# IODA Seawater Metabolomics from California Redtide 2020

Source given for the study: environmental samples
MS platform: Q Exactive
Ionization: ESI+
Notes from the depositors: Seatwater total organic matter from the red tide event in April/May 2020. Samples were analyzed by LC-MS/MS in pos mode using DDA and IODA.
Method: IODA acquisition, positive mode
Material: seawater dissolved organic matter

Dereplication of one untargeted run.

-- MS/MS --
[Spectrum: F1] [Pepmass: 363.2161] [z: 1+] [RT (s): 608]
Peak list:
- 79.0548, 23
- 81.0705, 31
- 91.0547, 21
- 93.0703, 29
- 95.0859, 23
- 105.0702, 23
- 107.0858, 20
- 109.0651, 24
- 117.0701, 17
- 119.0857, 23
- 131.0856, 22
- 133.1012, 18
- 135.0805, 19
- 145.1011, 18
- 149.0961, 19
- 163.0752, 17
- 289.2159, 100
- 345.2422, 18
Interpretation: Ion C21H31O5+, likely [M+H]+ of C21H30O5; structure open.
Peak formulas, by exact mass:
m/z 79.0548 C6H7+
m/z 81.0705 C6H9+
m/z 91.0547 C7H7+
m/z 93.0703 C7H9+
m/z 95.0859 C7H11+
m/z 105.0702 C8H9+
m/z 107.0858 C8H11+
m/z 109.0651 C7H9O+
m/z 117.0701 C9H9+
m/z 119.0857 C9H11+
m/z 131.0856 C10H11+
m/z 133.1012 C10H13+
m/z 135.0805 C9H11O+
m/z 145.1011 C11H13+
m/z 149.0961 C10H13O+
m/z 163.0752 C10H11O2+
m/z 289.2159 C19H29O2+ loss of C2H2O3

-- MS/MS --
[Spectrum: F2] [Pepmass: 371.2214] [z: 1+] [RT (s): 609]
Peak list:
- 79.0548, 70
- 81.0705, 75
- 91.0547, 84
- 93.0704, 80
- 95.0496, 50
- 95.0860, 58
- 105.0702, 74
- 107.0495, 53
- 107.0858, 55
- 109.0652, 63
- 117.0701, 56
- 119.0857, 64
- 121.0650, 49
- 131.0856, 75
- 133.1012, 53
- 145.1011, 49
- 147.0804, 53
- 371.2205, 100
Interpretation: Composition C23H31O4+; not identified further.
Peak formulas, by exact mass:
m/z 79.0548 C6H7+
m/z 81.0705 C6H9+
m/z 91.0547 C7H7+
m/z 93.0704 C7H9+
m/z 95.0496 C6H7O+
m/z 95.0860 C7H11+
m/z 105.0702 C8H9+
m/z 107.0495 C7H7O+
m/z 107.0858 C8H11+
m/z 109.0652 C7H9O+
m/z 117.0701 C9H9+
m/z 119.0857 C9H11+
m/z 121.0650 C8H9O+
m/z 131.0856 C10H11+
m/z 133.1012 C10H13+
m/z 145.1011 C11H13+
m/z 147.0804 C10H11O+
m/z 371.2205 C23H31O4+ precursor

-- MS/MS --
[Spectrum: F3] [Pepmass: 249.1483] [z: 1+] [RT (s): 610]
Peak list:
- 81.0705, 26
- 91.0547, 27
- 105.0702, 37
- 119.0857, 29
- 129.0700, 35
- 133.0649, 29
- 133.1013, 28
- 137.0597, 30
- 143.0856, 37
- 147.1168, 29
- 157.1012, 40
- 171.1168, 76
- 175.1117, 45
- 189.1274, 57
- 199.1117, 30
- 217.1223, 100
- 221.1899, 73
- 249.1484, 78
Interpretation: Composition C15H21O3+; not identified further.
Peak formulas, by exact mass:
m/z 81.0705 C6H9+
m/z 91.0547 C7H7+
m/z 105.0702 C8H9+
m/z 119.0857 C9H11+
m/z 129.0700 C10H9+
m/z 133.0649 C9H9O+
m/z 133.1013 C10H13+
m/z 137.0597 C8H9O2+
m/z 143.0856 C11H11+
m/z 147.1168 C11H15+
m/z 157.1012 C12H13+ loss of C3H8O3
m/z 171.1168 C13H15+ loss of C2H6O3
m/z 175.1117 C12H15O+ loss of C3H6O2
m/z 189.1274 C13H17O+ loss of C2H4O2
m/z 199.1117 C14H15O+ loss of CH6O2
m/z 217.1223 C14H17O2+ loss of CH4O
m/z 249.1484 C15H21O3+ precursor

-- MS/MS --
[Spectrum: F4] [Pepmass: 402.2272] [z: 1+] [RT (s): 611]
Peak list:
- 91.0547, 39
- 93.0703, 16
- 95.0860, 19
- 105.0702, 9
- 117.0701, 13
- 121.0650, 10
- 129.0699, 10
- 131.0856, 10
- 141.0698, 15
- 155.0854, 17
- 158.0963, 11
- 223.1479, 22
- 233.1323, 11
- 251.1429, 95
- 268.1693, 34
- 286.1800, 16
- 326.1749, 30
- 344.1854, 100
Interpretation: Composition C23H32NO5+; not identified further.
Peak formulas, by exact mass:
m/z 91.0547 C7H7+
m/z 93.0703 C7H9+
m/z 95.0860 C7H11+
m/z 105.0702 C8H9+
m/z 117.0701 C9H9+
m/z 121.0650 C8H9O+
m/z 129.0699 C10H9+
m/z 131.0856 C10H11+
m/z 141.0698 C11H9+
m/z 155.0854 C12H11+
m/z 158.0963 C11H12N+
m/z 223.1479 C17H19+
m/z 251.1429 C18H19O+
m/z 268.1693 C18H22NO+
m/z 286.1800 C18H24NO2+
m/z 326.1749 C20H24NO3+ loss of C3H8O2
m/z 344.1854 C20H26NO4+ loss of C3H6O

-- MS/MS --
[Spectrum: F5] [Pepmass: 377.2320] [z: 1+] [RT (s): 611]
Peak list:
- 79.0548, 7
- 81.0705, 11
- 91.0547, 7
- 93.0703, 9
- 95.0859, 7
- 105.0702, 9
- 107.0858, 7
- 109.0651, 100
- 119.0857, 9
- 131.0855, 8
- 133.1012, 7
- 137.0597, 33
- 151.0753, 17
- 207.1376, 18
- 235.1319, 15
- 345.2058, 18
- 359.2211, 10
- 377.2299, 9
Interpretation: Composition C22H33O5+; not identified further.
Peak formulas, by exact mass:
m/z 79.0548 C6H7+
m/z 81.0705 C6H9+
m/z 91.0547 C7H7+
m/z 93.0703 C7H9+
m/z 95.0859 C7H11+
m/z 105.0702 C8H9+
m/z 107.0858 C8H11+
m/z 109.0651 C7H9O+
m/z 119.0857 C9H11+
m/z 131.0855 C10H11+
m/z 133.1012 C10H13+
m/z 137.0597 C8H9O2+
m/z 151.0753 C9H11O2+
m/z 207.1376 C13H19O2+
m/z 345.2058 C21H29O4+ loss of CH4O
m/z 359.2211 C22H31O4+ loss of H2O
m/z 377.2299 C22H33O5+ precursor

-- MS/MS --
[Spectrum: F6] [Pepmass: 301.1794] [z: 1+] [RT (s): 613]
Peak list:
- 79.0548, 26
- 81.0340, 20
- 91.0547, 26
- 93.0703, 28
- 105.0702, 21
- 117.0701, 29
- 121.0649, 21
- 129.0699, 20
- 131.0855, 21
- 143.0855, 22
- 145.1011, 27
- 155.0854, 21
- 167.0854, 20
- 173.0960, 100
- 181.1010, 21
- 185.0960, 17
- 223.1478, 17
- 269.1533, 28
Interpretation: Composition C19H25O3+; not identified further.
Peak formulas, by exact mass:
m/z 79.0548 C6H7+
m/z 81.0340 C5H5O+
m/z 91.0547 C7H7+
m/z 93.0703 C7H9+
m/z 105.0702 C8H9+
m/z 117.0701 C9H9+
m/z 121.0649 C8H9O+
m/z 129.0699 C10H9+
m/z 131.0855 C10H11+
m/z 143.0855 C11H11+
m/z 145.1011 C11H13+
m/z 155.0854 C12H11+
m/z 167.0854 C13H11+
m/z 173.0960 C12H13O+
m/z 181.1010 C14H13+
m/z 185.0960 C13H13O+
m/z 223.1478 C17H19+ loss of C2H6O3
m/z 269.1533 C18H21O2+ loss of CH4O

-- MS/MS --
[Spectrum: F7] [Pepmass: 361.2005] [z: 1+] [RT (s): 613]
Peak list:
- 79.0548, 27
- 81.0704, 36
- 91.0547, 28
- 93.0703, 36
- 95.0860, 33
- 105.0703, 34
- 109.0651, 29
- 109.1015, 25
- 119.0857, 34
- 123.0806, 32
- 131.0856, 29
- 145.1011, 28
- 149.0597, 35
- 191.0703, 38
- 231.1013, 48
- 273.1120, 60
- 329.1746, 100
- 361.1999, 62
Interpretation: Composition C21H29O5+; not identified further.
Peak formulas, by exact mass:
m/z 79.0548 C6H7+
m/z 81.0704 C6H9+
m/z 91.0547 C7H7+
m/z 93.0703 C7H9+
m/z 95.0860 C7H11+
m/z 105.0703 C8H9+
m/z 109.0651 C7H9O+
m/z 109.1015 C8H13+
m/z 119.0857 C9H11+
m/z 123.0806 C8H11O+
m/z 131.0856 C10H11+
m/z 145.1011 C11H13+
m/z 149.0597 C9H9O2+
m/z 191.0703 C11H11O3+
m/z 231.1013 C14H15O3+
m/z 273.1120 C16H17O4+ loss of C5H12O
m/z 329.1746 C20H25O4+ loss of CH4O
m/z 361.1999 C21H29O5+ precursor

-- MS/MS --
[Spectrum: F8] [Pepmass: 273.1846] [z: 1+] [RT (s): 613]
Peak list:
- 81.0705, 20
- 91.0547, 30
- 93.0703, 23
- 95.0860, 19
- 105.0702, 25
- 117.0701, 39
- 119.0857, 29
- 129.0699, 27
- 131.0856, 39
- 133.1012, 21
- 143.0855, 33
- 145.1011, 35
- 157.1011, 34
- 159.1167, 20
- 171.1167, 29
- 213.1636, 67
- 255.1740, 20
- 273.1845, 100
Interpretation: Composition C18H25O2+; not identified further.
Peak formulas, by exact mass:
m/z 81.0705 C6H9+
m/z 91.0547 C7H7+
m/z 93.0703 C7H9+
m/z 95.0860 C7H11+
m/z 105.0702 C8H9+
m/z 117.0701 C9H9+
m/z 119.0857 C9H11+
m/z 129.0699 C10H9+
m/z 131.0856 C10H11+
m/z 133.1012 C10H13+
m/z 143.0855 C11H11+
m/z 145.1011 C11H13+
m/z 157.1011 C12H13+
m/z 159.1167 C12H15+
m/z 171.1167 C13H15+
m/z 213.1636 C16H21+ loss of C2H4O2
m/z 255.1740 C18H23O+ loss of H2O
m/z 273.1845 C18H25O2+ precursor

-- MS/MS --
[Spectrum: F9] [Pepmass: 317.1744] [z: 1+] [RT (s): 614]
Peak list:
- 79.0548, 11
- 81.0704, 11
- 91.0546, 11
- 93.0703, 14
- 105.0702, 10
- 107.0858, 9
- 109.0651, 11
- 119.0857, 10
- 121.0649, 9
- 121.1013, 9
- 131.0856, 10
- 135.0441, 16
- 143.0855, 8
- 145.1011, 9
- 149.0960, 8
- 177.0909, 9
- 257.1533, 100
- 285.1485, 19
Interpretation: Composition C19H25O4+; not identified further.
Peak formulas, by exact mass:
m/z 79.0548 C6H7+
m/z 81.0704 C6H9+
m/z 91.0546 C7H7+
m/z 93.0703 C7H9+
m/z 105.0702 C8H9+
m/z 107.0858 C8H11+
m/z 109.0651 C7H9O+
m/z 119.0857 C9H11+
m/z 121.0649 C8H9O+
m/z 121.1013 C9H13+
m/z 131.0856 C10H11+
m/z 135.0441 C8H7O2+
m/z 143.0855 C11H11+
m/z 145.1011 C11H13+
m/z 149.0960 C10H13O+
m/z 177.0909 C11H13O2+
m/z 257.1533 C17H21O2+ loss of C2H4O2
m/z 285.1485 C18H21O3+ loss of CH4O

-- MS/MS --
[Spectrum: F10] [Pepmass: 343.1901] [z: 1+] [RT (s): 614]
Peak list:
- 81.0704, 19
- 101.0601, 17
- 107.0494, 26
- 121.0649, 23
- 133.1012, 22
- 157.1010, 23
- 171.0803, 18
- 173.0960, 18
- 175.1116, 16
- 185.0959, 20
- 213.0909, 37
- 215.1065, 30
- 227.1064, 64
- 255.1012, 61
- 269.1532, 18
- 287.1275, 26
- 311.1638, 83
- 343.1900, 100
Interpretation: Composition C21H27O4+; not identified further.
Peak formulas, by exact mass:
m/z 81.0704 C6H9+
m/z 101.0601 C5H9O2+
m/z 107.0494 C7H7O+
m/z 121.0649 C8H9O+
m/z 133.1012 C10H13+
m/z 157.1010 C12H13+
m/z 171.0803 C12H11O+
m/z 173.0960 C12H13O+
m/z 175.1116 C12H15O+
m/z 185.0959 C13H13O+
m/z 213.0909 C14H13O2+
m/z 215.1065 C14H15O2+
m/z 227.1064 C15H15O2+
m/z 255.1012 C16H15O3+ loss of C5H12O
m/z 269.1532 C18H21O2+ loss of C3H6O2
m/z 287.1275 C17H19O4+ loss of C4H8
m/z 311.1638 C20H23O3+ loss of CH4O
m/z 343.1900 C21H27O4+ precursor

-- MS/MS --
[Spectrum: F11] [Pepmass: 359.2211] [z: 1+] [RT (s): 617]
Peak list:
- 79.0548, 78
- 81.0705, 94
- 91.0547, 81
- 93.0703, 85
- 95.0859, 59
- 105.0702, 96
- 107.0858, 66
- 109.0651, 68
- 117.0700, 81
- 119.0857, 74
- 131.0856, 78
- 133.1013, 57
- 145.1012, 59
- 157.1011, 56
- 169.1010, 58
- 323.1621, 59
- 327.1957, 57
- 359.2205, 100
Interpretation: Composition C22H31O4+; not identified further.
Peak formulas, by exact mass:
m/z 79.0548 C6H7+
m/z 81.0705 C6H9+
m/z 91.0547 C7H7+
m/z 93.0703 C7H9+
m/z 95.0859 C7H11+
m/z 105.0702 C8H9+
m/z 107.0858 C8H11+
m/z 109.0651 C7H9O+
m/z 117.0700 C9H9+
m/z 119.0857 C9H11+
m/z 131.0856 C10H11+
m/z 133.1013 C10H13+
m/z 145.1012 C11H13+
m/z 157.1011 C12H13+
m/z 169.1010 C13H13+
m/z 327.1957 C21H27O3+ loss of CH4O
m/z 359.2205 C22H31O4+ precursor

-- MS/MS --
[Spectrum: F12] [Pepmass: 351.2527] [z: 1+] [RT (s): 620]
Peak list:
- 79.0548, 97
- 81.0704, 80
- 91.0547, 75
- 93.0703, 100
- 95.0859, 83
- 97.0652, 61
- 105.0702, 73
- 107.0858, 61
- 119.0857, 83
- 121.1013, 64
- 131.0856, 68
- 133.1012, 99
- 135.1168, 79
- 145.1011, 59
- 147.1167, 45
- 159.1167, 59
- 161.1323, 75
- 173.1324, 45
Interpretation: Ion C21H35O4+, likely [M+H]+ of C21H34O4; structure open.
Peak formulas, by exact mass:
m/z 79.0548 C6H7+
m/z 81.0704 C6H9+
m/z 91.0547 C7H7+
m/z 93.0703 C7H9+
m/z 95.0859 C7H11+
m/z 97.0652 C6H9O+
m/z 105.0702 C8H9+
m/z 107.0858 C8H11+
m/z 119.0857 C9H11+
m/z 121.1013 C9H13+
m/z 131.0856 C10H11+
m/z 133.1012 C10H13+
m/z 135.1168 C10H15+
m/z 145.1011 C11H13+
m/z 147.1167 C11H15+
m/z 159.1167 C12H15+
m/z 161.1323 C12H17+
m/z 173.1324 C13H17+

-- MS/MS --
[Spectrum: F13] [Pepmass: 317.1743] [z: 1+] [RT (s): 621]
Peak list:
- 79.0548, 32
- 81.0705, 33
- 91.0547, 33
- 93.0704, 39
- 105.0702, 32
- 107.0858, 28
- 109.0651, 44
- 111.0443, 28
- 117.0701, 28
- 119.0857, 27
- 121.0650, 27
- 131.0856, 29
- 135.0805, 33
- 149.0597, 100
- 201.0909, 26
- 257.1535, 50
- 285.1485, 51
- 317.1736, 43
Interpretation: Ion C19H25O4+, likely [M+H]+ of C19H24O4; structure open.
Peak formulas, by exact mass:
m/z 79.0548 C6H7+
m/z 81.0705 C6H9+
m/z 91.0547 C7H7+
m/z 93.0704 C7H9+
m/z 105.0702 C8H9+
m/z 107.0858 C8H11+
m/z 109.0651 C7H9O+
m/z 111.0443 C6H7O2+
m/z 117.0701 C9H9+
m/z 119.0857 C9H11+
m/z 121.0650 C8H9O+
m/z 131.0856 C10H11+
m/z 135.0805 C9H11O+
m/z 149.0597 C9H9O2+
m/z 201.0909 C13H13O2+
m/z 257.1535 C17H21O2+ loss of C2H4O2
m/z 285.1485 C18H21O3+ loss of CH4O
m/z 317.1736 C19H25O4+ precursor

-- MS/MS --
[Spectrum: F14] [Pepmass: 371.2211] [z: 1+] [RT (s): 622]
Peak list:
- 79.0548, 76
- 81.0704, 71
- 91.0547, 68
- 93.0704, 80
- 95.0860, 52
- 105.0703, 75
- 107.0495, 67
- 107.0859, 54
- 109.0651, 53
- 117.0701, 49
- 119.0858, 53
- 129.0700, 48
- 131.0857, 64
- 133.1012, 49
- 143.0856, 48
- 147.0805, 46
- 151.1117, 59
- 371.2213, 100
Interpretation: Composition C23H31O4+; not identified further.
Peak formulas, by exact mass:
m/z 79.0548 C6H7+
m/z 81.0704 C6H9+
m/z 91.0547 C7H7+
m/z 93.0704 C7H9+
m/z 95.0860 C7H11+
m/z 105.0703 C8H9+
m/z 107.0495 C7H7O+
m/z 107.0859 C8H11+
m/z 109.0651 C7H9O+
m/z 117.0701 C9H9+
m/z 119.0858 C9H11+
m/z 129.0700 C10H9+
m/z 131.0857 C10H11+
m/z 133.1012 C10H13+
m/z 143.0856 C11H11+
m/z 147.0805 C10H11O+
m/z 151.1117 C10H15O+
m/z 371.2213 C23H31O4+ precursor

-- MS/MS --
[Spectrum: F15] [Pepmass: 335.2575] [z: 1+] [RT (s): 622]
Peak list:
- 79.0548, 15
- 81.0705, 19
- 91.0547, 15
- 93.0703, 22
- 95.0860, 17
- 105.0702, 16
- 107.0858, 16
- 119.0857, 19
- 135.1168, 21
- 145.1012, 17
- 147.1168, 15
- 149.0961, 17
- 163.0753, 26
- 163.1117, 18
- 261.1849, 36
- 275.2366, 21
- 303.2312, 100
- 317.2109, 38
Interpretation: Composition C21H35O3+; not identified further.
Peak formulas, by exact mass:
m/z 79.0548 C6H7+
m/z 81.0705 C6H9+
m/z 91.0547 C7H7+
m/z 93.0703 C7H9+
m/z 95.0860 C7H11+
m/z 105.0702 C8H9+
m/z 107.0858 C8H11+
m/z 119.0857 C9H11+
m/z 135.1168 C10H15+
m/z 145.1012 C11H13+
m/z 147.1168 C11H15+
m/z 149.0961 C10H13O+
m/z 163.0753 C10H11O2+
m/z 163.1117 C11H15O+
m/z 261.1849 C17H25O2+ loss of C4H10O
m/z 275.2366 C19H31O+ loss of C2H4O2
m/z 303.2312 C20H31O2+ loss of CH4O

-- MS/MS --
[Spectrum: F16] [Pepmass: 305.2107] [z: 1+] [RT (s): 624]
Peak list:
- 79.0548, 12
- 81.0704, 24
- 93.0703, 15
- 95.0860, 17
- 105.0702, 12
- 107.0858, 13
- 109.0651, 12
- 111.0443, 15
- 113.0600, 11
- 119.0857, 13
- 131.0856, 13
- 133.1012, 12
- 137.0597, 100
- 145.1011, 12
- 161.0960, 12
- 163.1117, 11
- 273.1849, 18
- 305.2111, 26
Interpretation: Composition C19H29O3+; not identified further.
Peak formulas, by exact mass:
m/z 79.0548 C6H7+
m/z 81.0704 C6H9+
m/z 93.0703 C7H9+
m/z 95.0860 C7H11+
m/z 105.0702 C8H9+
m/z 107.0858 C8H11+
m/z 109.0651 C7H9O+
m/z 111.0443 C6H7O2+
m/z 113.0600 C6H9O2+
m/z 119.0857 C9H11+
m/z 131.0856 C10H11+
m/z 133.1012 C10H13+
m/z 137.0597 C8H9O2+
m/z 145.1011 C11H13+
m/z 161.0960 C11H13O+
m/z 163.1117 C11H15O+
m/z 273.1849 C18H25O2+ loss of CH4O
m/z 305.2111 C19H29O3+ precursor

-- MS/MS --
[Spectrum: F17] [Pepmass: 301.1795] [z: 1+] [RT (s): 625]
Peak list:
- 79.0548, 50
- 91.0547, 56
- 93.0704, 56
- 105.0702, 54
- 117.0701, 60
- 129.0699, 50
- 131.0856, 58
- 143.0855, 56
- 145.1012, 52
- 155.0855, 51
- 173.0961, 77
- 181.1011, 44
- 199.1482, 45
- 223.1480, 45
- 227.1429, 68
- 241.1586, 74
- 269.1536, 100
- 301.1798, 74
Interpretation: Composition C19H25O3+; not identified further.
Peak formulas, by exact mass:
m/z 79.0548 C6H7+
m/z 91.0547 C7H7+
m/z 93.0704 C7H9+
m/z 105.0702 C8H9+
m/z 117.0701 C9H9+
m/z 129.0699 C10H9+
m/z 131.0856 C10H11+
m/z 143.0855 C11H11+
m/z 145.1012 C11H13+
m/z 155.0855 C12H11+
m/z 173.0961 C12H13O+
m/z 181.1011 C14H13+
m/z 199.1482 C15H19+
m/z 223.1480 C17H19+ loss of C2H6O3
m/z 227.1429 C16H19O+ loss of C3H6O2
m/z 241.1586 C17H21O+ loss of C2H4O2
m/z 269.1536 C18H21O2+ loss of CH4O
m/z 301.1798 C19H25O3+ precursor

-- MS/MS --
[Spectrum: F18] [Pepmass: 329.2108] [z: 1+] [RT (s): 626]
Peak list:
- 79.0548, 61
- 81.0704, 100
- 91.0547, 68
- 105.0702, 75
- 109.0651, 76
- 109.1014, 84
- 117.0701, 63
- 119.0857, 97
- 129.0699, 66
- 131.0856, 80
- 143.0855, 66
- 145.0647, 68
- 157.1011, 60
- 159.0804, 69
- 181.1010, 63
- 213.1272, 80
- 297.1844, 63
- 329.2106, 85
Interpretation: Composition C21H29O3+; not identified further.
Peak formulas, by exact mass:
m/z 79.0548 C6H7+
m/z 81.0704 C6H9+
m/z 91.0547 C7H7+
m/z 105.0702 C8H9+
m/z 109.0651 C7H9O+
m/z 109.1014 C8H13+
m/z 117.0701 C9H9+
m/z 119.0857 C9H11+
m/z 129.0699 C10H9+
m/z 131.0856 C10H11+
m/z 143.0855 C11H11+
m/z 145.0647 C10H9O+
m/z 157.1011 C12H13+
m/z 159.0804 C11H11O+
m/z 181.1010 C14H13+
m/z 213.1272 C15H17O+
m/z 297.1844 C20H25O2+ loss of CH4O
m/z 329.2106 C21H29O3+ precursor

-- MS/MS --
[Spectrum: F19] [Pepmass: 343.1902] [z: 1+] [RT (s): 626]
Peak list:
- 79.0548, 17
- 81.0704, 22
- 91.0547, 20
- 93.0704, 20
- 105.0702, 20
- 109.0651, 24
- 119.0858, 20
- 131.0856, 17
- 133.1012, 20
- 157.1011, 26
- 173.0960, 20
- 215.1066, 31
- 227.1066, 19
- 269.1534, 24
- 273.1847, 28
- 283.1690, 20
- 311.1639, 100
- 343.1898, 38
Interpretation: Composition C21H27O4+; not identified further.
Peak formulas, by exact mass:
m/z 79.0548 C6H7+
m/z 81.0704 C6H9+
m/z 91.0547 C7H7+
m/z 93.0704 C7H9+
m/z 105.0702 C8H9+
m/z 109.0651 C7H9O+
m/z 119.0858 C9H11+
m/z 131.0856 C10H11+
m/z 133.1012 C10H13+
m/z 157.1011 C12H13+
m/z 173.0960 C12H13O+
m/z 215.1066 C14H15O2+
m/z 227.1066 C15H15O2+
m/z 269.1534 C18H21O2+ loss of C3H6O2
m/z 273.1847 C18H25O2+ loss of C3H2O2
m/z 283.1690 C19H23O2+ loss of C2H4O2
m/z 311.1639 C20H23O3+ loss of CH4O
m/z 343.1898 C21H27O4+ precursor

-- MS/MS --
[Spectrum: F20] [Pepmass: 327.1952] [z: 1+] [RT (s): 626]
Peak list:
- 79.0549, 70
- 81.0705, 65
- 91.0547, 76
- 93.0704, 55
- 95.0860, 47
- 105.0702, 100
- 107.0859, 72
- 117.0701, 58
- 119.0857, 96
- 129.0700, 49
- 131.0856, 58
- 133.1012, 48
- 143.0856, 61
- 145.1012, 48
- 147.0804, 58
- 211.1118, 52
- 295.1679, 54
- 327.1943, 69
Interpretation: Composition C21H27O3+; not identified further.
Peak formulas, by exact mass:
m/z 79.0549 C6H7+
m/z 81.0705 C6H9+
m/z 91.0547 C7H7+
m/z 93.0704 C7H9+
m/z 95.0860 C7H11+
m/z 105.0702 C8H9+
m/z 107.0859 C8H11+
m/z 117.0701 C9H9+
m/z 119.0857 C9H11+
m/z 129.0700 C10H9+
m/z 131.0856 C10H11+
m/z 133.1012 C10H13+
m/z 143.0856 C11H11+
m/z 145.1012 C11H13+
m/z 147.0804 C10H11O+
m/z 211.1118 C15H15O+
m/z 327.1943 C21H27O3+ precursor
